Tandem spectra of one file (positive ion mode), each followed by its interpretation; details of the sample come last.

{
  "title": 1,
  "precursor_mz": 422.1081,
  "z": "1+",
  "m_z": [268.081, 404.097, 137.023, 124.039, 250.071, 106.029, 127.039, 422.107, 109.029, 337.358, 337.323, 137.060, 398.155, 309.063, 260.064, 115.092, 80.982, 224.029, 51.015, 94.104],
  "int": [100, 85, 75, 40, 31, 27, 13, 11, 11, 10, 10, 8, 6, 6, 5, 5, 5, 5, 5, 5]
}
The ion is C19H20NO10+. Confidence 1.00. Observed at 238 s.
Annotated peaks: m/z 80.982 HO5+; m/z 106.029 C6H4NO+; m/z 109.029 C6H5O2+; m/z 124.039 C6H6NO2+; m/z 127.039 C6H7O3+; m/z 137.023 C7H5O3+; m/z 137.060 C8H9O2+; m/z 250.071 C12H12NO5+; m/z 268.081 C12H14NO6+; m/z 404.097 C19H18NO9+ (H2O lost); m/z 422.107 C19H20NO10+ precursor

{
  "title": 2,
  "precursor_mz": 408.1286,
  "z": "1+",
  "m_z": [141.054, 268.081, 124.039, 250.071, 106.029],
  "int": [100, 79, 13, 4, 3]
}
The ion is C19H22NO9+. Class: Organooxygen compounds. Confidence 0.99. Observed at 255 s.
Annotated peaks: m/z 124.039 C6H6NO2+; m/z 141.054 C7H9O3+; m/z 250.071 C12H12NO5+; m/z 268.081 C12H14NO6+

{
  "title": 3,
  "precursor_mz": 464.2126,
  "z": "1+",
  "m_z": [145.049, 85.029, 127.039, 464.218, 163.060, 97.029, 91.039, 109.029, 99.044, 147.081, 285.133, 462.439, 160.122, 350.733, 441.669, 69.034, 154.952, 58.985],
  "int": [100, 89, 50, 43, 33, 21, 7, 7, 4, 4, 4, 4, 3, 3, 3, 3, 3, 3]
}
Ion C20H34NO11+, likely [M+NH4]+ of C20H30O11; structure open. Class: Organooxygen compounds. Confidence 1.00. Observed at 234 s.
Possible structures for C20H30O11 [M+NH4]+ (probability): 0.13 OCC1OC(OCC2OC(OCCc3ccccc3)C(O)C(O)C2O)C(O)C(O)C1O; 0.07 Phenethyl sophoroside, OCC1OC(OC2C(OCCc3ccccc3)OC(CO)C(O)C2O)C(O)C(O)C1O; 0.80 none of these
Annotated peaks: m/z 85.029 C4H5O2+; m/z 91.039 C3H7O3+; m/z 97.029 C5H5O2+; m/z 99.044 C5H7O2+; m/z 109.029 C6H5O2+; m/z 127.039 C6H7O3+; m/z 145.049 C6H9O4+; m/z 163.060 C6H11O5+; m/z 464.218 C20H34NO11+ precursor

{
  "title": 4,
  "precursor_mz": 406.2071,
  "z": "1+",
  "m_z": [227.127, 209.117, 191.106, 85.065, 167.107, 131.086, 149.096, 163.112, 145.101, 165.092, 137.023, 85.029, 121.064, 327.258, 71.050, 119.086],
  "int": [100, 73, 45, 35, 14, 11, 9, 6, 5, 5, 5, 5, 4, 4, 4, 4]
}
Neutral formula C18H28O9 ([M+NH4]+); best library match 12:4+3O fatty acyl hexoside, SMILES O=C(O)CC1CCC(=O)C1CC=CCCOC1OC(CO)C(O)C(O)C1O. No standard was run, so an isomer is possible. Compound class: Fatty Acyls. Observed at 232 s.
Annotated peaks: m/z 71.050 C4H7O+; m/z 85.029 C4H5O2+; m/z 85.065 C5H9O+; m/z 131.086 C10H11+; m/z 145.101 C11H13+; m/z 149.096 C10H13O+; m/z 163.112 C11H15O+; m/z 167.107 C10H15O2+; m/z 191.106 C12H15O2+; m/z 209.117 C12H17O3+; m/z 227.127 C12H19O4+

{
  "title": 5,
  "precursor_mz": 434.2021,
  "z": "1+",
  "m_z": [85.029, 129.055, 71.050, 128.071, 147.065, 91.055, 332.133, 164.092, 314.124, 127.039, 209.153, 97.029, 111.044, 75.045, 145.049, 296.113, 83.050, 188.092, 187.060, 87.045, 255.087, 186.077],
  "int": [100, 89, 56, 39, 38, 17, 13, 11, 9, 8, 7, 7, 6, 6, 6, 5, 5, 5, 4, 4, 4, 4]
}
The ion is C19H32NO10+. Class: Organooxygen compounds. Confidence 1.00. Observed at 234 s.
Annotated peaks: m/z 71.050 C4H7O+; m/z 75.045 C3H7O2+; m/z 83.050 C5H7O+; m/z 85.029 C4H5O2+; m/z 87.045 C4H7O2+; m/z 91.055 C7H7+; m/z 97.029 C5H5O2+; m/z 111.044 C6H7O2+; m/z 127.039 C6H7O3+; m/z 129.055 C6H9O3+; m/z 145.049 C6H9O4+; m/z 147.065 C6H11O4+; m/z 164.092 C6H14NO4+; m/z 187.060 C8H11O5+; m/z 188.092 C8H14NO4+; m/z 209.153 C13H21O2+; m/z 314.124 C14H20NO7+; m/z 332.133 C14H22NO8+

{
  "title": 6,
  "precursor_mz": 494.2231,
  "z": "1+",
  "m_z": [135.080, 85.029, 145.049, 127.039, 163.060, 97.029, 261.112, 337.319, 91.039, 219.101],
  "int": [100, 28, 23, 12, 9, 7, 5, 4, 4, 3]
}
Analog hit: jasminoside R | CC1=C(C(=O)OC2OC(COC3OC(CO)C(O)C(O)C3O)C(O)C(O)C2O)C(C)(C)CC=C1 | [M+NH4]+ | delta -14.0157 | -CH2. That gives C21H32O12 ([M+NH4]+). The link is tentative. Observed at 238 s.
Annotated peaks: m/z 85.029 C4H5O2+; m/z 91.039 C3H7O3+; m/z 97.029 C5H5O2+; m/z 127.039 C6H7O3+; m/z 135.080 C9H11O+; m/z 145.049 C6H9O4+; m/z 163.060 C6H11O5+

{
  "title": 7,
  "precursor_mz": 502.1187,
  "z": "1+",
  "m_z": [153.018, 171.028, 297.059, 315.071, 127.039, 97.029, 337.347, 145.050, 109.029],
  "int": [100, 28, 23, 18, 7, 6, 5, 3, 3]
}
Putatively [3,4,5-trihydroxy-6-(3,4,5-trihydroxybenzoyl)oxyoxan-2-yl]methyl 3,4,5-trihydroxybenzoate (C20H20O14, [M+NH4]+): O=C(OCC1OC(OC(=O)c2cc(O)c(O)c(O)c2)C(O)C(O)C1O)c1cc(O)c(O)c(O)c1 Isomers are not excluded. Class: Tannins. Observed at 205 s.
Annotated peaks: m/z 97.029 C5H5O2+; m/z 127.039 C6H7O3+; m/z 145.050 C6H9O4+; m/z 153.018 C7H5O4+; m/z 171.028 C7H7O5+; m/z 297.059 C13H13O8+; m/z 315.071 C13H15O9+

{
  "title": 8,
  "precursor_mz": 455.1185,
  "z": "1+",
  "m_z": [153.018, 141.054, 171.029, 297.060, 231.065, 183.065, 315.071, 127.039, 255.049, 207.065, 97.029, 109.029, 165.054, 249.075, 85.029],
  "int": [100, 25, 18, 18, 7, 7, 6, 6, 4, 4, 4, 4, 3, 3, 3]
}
Ion C20H23O12+, likely [M+H]+ of C20H22O12; structure open. Class: Organooxygen compounds. Confidence 1.00. Observed at 240 s.
Possible structures for C20H22O12 [M+H]+ (probability): 0.44 COc1cc(O)cc(OC2OC(COC(=O)c3cc(O)c(O)c(O)c3)C(O)C(O)C2O)c1; 0.04 COc1cc(OC2OC(COC(=O)c3cc(O)c(O)c(O)c3)C(O)C(O)C2O)ccc1O; 0.52 none of these
Annotated peaks: m/z 127.039 C6H7O3+; m/z 141.054 C7H9O3+; m/z 153.018 C7H5O4+; m/z 171.029 C7H7O5+; m/z 183.065 C9H11O4+; m/z 231.065 C13H11O4+; m/z 255.049 C11H11O7+; m/z 297.060 C13H13O8+; m/z 315.071 C13H15O9+

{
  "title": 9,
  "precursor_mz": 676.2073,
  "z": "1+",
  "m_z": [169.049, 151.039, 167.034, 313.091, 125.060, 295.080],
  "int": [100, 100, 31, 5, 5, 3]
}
Ion C28H38NO18+, likely [M+NH4]+ of C28H34O18; structure open. Confidence 0.96. Observed at 243 s.
Annotated peaks: m/z 125.060 C7H9O2+; m/z 151.039 C8H7O3+; m/z 167.034 C8H7O4+; m/z 169.049 C8H9O4+; m/z 313.091 C14H17O8+

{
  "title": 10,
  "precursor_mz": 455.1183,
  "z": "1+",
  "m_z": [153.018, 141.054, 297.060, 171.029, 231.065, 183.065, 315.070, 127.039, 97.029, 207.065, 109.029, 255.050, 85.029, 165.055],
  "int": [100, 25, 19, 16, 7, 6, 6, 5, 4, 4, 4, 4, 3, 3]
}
Ion C20H23O12+, likely [M+H]+ of C20H22O12; structure open. Class: Organooxygen compounds. Confidence 1.00. Observed at 239 s.
Possible structures for C20H22O12 [M+H]+ (probability): 0.44 COc1cc(O)cc(OC2OC(COC(=O)c3cc(O)c(O)c(O)c3)C(O)C(O)C2O)c1; 0.04 COc1cc(OC2OC(COC(=O)c3cc(O)c(O)c(O)c3)C(O)C(O)C2O)ccc1O; 0.52 none of these
Annotated peaks: m/z 97.029 C5H5O2+; m/z 127.039 C6H7O3+; m/z 141.054 C7H9O3+; m/z 153.018 C7H5O4+; m/z 171.029 C7H7O5+; m/z 183.065 C9H11O4+; m/z 207.065 C11H11O4+; m/z 231.065 C13H11O4+; m/z 297.060 C13H13O8+; m/z 315.070 C13H15O9+

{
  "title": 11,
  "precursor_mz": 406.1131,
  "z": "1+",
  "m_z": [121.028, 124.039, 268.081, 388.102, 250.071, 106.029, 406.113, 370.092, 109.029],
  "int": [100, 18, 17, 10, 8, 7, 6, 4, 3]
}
The ion is C19H20NO9+. Confidence 0.99. Observed at 239 s.
Annotated peaks: m/z 106.029 C6H4NO+; m/z 121.028 C7H5O2+; m/z 124.039 C6H6NO2+; m/z 250.071 C12H12NO5+; m/z 268.081 C12H14NO6+; m/z 388.102 C19H18NO8+ (H2O lost); m/z 406.113 C19H20NO9+ precursor

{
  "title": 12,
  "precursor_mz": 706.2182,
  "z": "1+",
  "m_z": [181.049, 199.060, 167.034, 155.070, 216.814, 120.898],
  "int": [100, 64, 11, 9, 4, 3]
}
Ion C29H40NO19+, likely [M+NH4]+ of C29H36O19; structure open. Class: Tannins. Confidence 0.97. Observed at 245 s.
Annotated peaks: m/z 155.070 C8H11O3+; m/z 167.034 C8H7O4+; m/z 181.049 C9H9O4+; m/z 199.060 C9H11O5+

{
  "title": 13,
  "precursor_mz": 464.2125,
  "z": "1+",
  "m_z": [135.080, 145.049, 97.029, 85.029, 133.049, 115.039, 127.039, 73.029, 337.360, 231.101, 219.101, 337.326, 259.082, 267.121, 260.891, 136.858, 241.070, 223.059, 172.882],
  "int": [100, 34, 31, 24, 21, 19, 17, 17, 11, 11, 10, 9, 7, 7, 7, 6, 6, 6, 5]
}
Ion C20H34NO11+, likely [M+NH4]+ of C20H30O11; structure open. Confidence 0.95. Observed at 251 s.
Annotated peaks: m/z 73.029 C3H5O2+; m/z 85.029 C4H5O2+; m/z 97.029 C5H5O2+; m/z 115.039 C5H7O3+; m/z 127.039 C6H7O3+; m/z 133.049 C5H9O4+; m/z 135.080 C9H11O+; m/z 145.049 C6H9O4+; m/z 219.101 C13H15O3+; m/z 223.059 C11H11O5+; m/z 231.101 C14H15O3+; m/z 241.070 C11H13O6+; m/z 259.082 C11H15O7+; m/z 267.121 C14H19O5+

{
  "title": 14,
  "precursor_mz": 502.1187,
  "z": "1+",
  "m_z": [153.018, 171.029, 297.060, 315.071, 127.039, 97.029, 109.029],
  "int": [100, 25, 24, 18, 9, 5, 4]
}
Neutral formula C20H20O14 ([M+NH4]+); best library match [3,4,5-trihydroxy-6-(3,4,5-trihydroxybenzoyl)oxyoxan-2-yl]methyl 3,4,5-trihydroxybenzoate, SMILES O=C(OCC1OC(OC(=O)c2cc(O)c(O)c(O)c2)C(O)C(O)C1O)c1cc(O)c(O)c(O)c1. Isomers are not excluded. Class: Phenylpropanoids and polyketides > Tannins. Observed at 208 s.
Annotated peaks: m/z 97.029 C5H5O2+; m/z 127.039 C6H7O3+; m/z 153.018 C7H5O4+; m/z 171.029 C7H7O5+; m/z 297.060 C13H13O8+; m/z 315.071 C13H15O9+

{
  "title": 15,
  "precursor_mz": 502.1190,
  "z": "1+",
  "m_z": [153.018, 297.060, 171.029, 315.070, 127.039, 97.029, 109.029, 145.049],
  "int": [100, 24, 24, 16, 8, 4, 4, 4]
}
C20H20O14, seen as [M+NH4]+. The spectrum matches [3,4,5-trihydroxy-6-(3,4,5-trihydroxybenzoyl)oxyoxan-2-yl]methyl 3,4,5-trihydroxybenzoate, O=C(OCC1OC(OC(=O)c2cc(O)c(O)c(O)c2)C(O)C(O)C1O)c1cc(O)c(O)c(O)c1 (MSI level 2). Stereochemistry is not determined. Compound class: Phenylpropanoids and polyketides > Tannins. Observed at 207 s.
Annotated peaks: m/z 97.029 C5H5O2+; m/z 109.029 C6H5O2+; m/z 127.039 C6H7O3+; m/z 145.049 C6H9O4+; m/z 153.018 C7H5O4+; m/z 171.029 C7H7O5+; m/z 297.060 C13H13O8+; m/z 315.070 C13H15O9+

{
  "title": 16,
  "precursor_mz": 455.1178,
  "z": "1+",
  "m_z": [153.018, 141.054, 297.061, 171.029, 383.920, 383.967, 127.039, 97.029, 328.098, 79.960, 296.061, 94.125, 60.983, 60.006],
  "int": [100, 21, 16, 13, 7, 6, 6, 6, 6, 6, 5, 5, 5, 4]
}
Ion C20H23O12+, likely [M+H]+ of C20H22O12; structure open. Class: Organooxygen compounds. Confidence 0.96. Observed at 243 s.
Possible structures for C20H22O12 [M+H]+ (probability): 0.44 COc1cc(O)cc(OC2OC(COC(=O)c3cc(O)c(O)c(O)c3)C(O)C(O)C2O)c1; 0.04 COc1cc(OC2OC(COC(=O)c3cc(O)c(O)c(O)c3)C(O)C(O)C2O)ccc1O; 0.52 none of these
Annotated peaks: m/z 97.029 C5H5O2+; m/z 127.039 C6H7O3+; m/z 141.054 C7H9O3+; m/z 153.018 C7H5O4+; m/z 171.029 C7H7O5+; m/z 297.061 C13H13O8+

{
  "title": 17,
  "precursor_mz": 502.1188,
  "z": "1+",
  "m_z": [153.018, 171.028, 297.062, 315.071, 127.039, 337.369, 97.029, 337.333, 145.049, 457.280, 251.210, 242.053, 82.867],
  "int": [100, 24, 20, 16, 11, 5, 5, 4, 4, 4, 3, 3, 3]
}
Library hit: [3,4,5-trihydroxy-6-(3,4,5-trihydroxybenzoyl)oxyoxan-2-yl]methyl 3,4,5-trihydroxybenzoate; C20H20O14; [M+NH4]+; O1C(COC(=O)c2cc(O)c(O)c(O)c2)C(O)C(O)C(O)C1OC(=O)c1cc(O)c(O)c(O)c1. No standard was run, so an isomer is possible. Belongs to Tannins. Observed at 209 s.
Annotated peaks: m/z 97.029 C5H5O2+; m/z 127.039 C6H7O3+; m/z 145.049 C6H9O4+; m/z 153.018 C7H5O4+; m/z 171.028 C7H7O5+; m/z 297.062 C13H13O8+; m/z 315.071 C13H15O9+

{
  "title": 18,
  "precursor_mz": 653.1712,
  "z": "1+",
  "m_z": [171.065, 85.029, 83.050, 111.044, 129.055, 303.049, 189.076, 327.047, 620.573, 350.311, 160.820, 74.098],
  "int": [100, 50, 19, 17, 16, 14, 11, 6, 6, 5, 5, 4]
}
Ion C29H33O17+, likely [M+H]+ of C29H32O17; structure open. Class: Flavonoids. Confidence 0.99. Observed at 252 s.
Possible structures for C29H32O17 [M+H]+ (probability): 0.15 CC(=O)OC1C(OCC2OC(Oc3c(-c4ccc(O)c(O)c4)oc4cc(O)cc(O)c4c3=O)C(O)C(O)C2O)OC(C)C(O)C1O (in silico); 0.85 none of these
Annotated peaks: m/z 83.050 C5H7O+; m/z 85.029 C4H5O2+; m/z 111.044 C6H7O2+; m/z 129.055 C6H9O3+; m/z 171.065 C8H11O4+; m/z 189.076 C8H13O5+; m/z 303.049 C15H11O7+

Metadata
Organism or sample type: Crassula rupestris
Mass spectrometer: Orbitrap Fusion
Run details: material: flower; setting: botanical garden, adult live plants
Dataset: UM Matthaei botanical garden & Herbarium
Tags: Plant peptides
